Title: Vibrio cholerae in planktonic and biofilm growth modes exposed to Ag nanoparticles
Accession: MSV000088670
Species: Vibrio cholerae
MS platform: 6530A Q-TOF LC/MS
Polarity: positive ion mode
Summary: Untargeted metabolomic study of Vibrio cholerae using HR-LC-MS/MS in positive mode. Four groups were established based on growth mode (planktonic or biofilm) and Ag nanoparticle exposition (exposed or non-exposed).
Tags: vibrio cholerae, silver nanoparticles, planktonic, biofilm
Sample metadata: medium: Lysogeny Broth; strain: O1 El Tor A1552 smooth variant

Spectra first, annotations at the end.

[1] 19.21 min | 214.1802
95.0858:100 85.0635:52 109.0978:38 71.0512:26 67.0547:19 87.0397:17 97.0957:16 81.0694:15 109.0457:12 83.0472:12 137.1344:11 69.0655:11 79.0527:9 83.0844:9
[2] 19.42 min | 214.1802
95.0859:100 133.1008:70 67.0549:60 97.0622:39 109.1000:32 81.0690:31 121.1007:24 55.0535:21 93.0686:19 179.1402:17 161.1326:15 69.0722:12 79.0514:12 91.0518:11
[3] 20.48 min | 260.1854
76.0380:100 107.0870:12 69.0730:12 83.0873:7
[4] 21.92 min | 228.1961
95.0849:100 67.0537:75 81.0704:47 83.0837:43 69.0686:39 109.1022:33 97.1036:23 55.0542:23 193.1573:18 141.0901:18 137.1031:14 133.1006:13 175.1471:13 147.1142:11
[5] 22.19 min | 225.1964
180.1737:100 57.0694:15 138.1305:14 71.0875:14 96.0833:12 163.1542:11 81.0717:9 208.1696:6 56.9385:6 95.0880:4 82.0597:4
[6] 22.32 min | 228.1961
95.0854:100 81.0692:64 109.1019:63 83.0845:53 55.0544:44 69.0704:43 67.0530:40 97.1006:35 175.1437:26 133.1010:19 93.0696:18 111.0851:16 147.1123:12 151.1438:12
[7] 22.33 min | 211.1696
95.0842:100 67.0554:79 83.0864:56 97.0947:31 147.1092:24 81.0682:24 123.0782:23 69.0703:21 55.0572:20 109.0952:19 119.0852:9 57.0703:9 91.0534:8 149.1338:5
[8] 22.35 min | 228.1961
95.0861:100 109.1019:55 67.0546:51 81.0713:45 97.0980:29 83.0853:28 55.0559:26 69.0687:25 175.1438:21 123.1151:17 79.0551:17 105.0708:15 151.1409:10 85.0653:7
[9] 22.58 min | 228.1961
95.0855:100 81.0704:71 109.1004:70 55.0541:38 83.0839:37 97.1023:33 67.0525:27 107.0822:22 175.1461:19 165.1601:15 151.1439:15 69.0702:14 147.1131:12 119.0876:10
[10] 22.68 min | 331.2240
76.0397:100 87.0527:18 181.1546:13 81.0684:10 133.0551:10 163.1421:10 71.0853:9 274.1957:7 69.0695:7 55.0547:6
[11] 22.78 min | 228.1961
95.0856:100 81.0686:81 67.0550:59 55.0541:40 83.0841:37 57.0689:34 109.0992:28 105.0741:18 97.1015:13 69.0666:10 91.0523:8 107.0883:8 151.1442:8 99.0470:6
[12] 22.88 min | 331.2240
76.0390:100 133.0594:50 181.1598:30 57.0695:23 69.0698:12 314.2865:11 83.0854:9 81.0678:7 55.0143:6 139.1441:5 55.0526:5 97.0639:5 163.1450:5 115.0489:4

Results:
1 (214.1802): Composition C12H24NO2+; not identified further.
Fragment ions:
- 67.0547 C5H7+
- 81.0694 C6H9+
- 83.0844 C6H11+
- 85.0635 C5H9O+
- 95.0858 C7H11+
2 (214.1802): Composition C12H24NO2+; not identified further.
Fragment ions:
- 55.0535 C4H7+
- 67.0549 C5H7+
- 81.0690 C6H9+
- 93.0686 C7H9+
- 95.0859 C7H11+
- 109.1000 C8H13+
- 121.1007 C9H13+ (loss of C3H11NO2)
- 133.1008 C10H13+ (loss of C2H11NO2)
- 161.1326 C12H17+ (loss of 2 H2O + NH3)
3 (260.1854): Composition C13H26NO4+; not identified further. Class: Carboxylic acids and derivatives.
Fragment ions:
- 76.0380 C2H6NO2+
4 (228.1961): Composition C13H26NO2+; not identified further.
Fragment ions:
- 55.0542 C4H7+
- 67.0537 C5H7+
- 69.0686 C5H9+
- 81.0704 C6H9+
- 95.0849 C7H11+
- 109.1022 C8H13+
- 133.1006 C10H13+ (loss of C3H13NO2)
- 141.0901 C8H13O2+ (loss of C5H13N)
- 175.1471 C13H19+ (loss of 2 H2O + NH3)
- 193.1573 C13H21O+ (loss of H2O + NH3)
5 (225.1964): C13H25N2O+; most likely C13H24N2O as [M+H]+. No structure assigned.
Fragment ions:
- 57.0694 C4H9+
- 180.1737 C12H22N+ (loss of CH3NO)
- 208.1696 C13H22NO+ (loss of NH3)
6 (228.1961): Composition C13H26NO2+; not identified further.
Fragment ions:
- 55.0544 C4H7+
- 67.0530 C5H7+
- 69.0704 C5H9+
- 81.0692 C6H9+
- 83.0845 C6H11+
- 93.0696 C7H9+
- 95.0854 C7H11+
- 97.1006 C7H13+
- 109.1019 C8H13+
- 133.1010 C10H13+ (loss of C3H13NO2)
7 (211.1696): Composition C13H23O2+; not identified further.
Fragment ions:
- 57.0703 C4H9+
- 67.0554 C5H7+
- 69.0703 C5H9+
- 83.0864 C6H11+
- 91.0534 C7H7+
- 95.0842 C7H11+
- 149.1338 C11H17+ (loss of C2H6O2)
8 (228.1961): Composition C13H26NO2+; not identified further.
Fragment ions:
- 67.0546 C5H7+
- 69.0687 C5H9+
- 79.0551 C6H7+
- 83.0853 C6H11+
- 85.0653 C5H9O+
- 95.0861 C7H11+
- 105.0708 C8H9+
- 109.1019 C8H13+
9 (228.1961): Composition C13H26NO2+; not identified further.
Fragment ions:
- 55.0541 C4H7+
- 69.0702 C5H9+
- 81.0704 C6H9+
- 95.0855 C7H11+
- 97.1023 C7H13+
- 109.1004 C8H13+
10 (331.2240): C16H31N2O5+; most likely C16H30N2O5 as [M+H]+. No structure assigned. Class: Carboxylic acids and derivatives.
Possible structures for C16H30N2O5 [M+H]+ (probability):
- CCCCCCCCCC(O)CC(=O)NCC(=O)NCC(=O)O (in silico), p=20%
- other, p=80%
Fragment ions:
- 55.0547 C4H7+
- 69.0695 C5H9+
- 71.0853 C5H11+
- 76.0397 C2H6NO2+
11 (228.1961): Composition C13H26NO2+; not identified further.
Fragment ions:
- 55.0541 C4H7+
- 57.0689 C4H9+
- 67.0550 C5H7+
- 81.0686 C6H9+
- 95.0856 C7H11+
- 97.1015 C7H13+
12 (331.2240): C16H31N2O5+; most likely C16H30N2O5 as [M+H]+. No structure assigned. Class: Carboxylic acids and derivatives.
Possible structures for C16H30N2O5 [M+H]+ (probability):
- CCCCCCCCCC(O)CC(=O)NCC(=O)NCC(=O)O (in silico), p=20%
- other, p=80%
Fragment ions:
- 57.0695 C4H9+
- 69.0698 C5H9+
- 76.0390 C2H6NO2+
- 83.0854 C6H11+
- 97.0639 C6H9O+
- 115.0489 C4H7N2O2+
- 163.1450 C7H19N2O2+
- 181.1598 C12H21O+
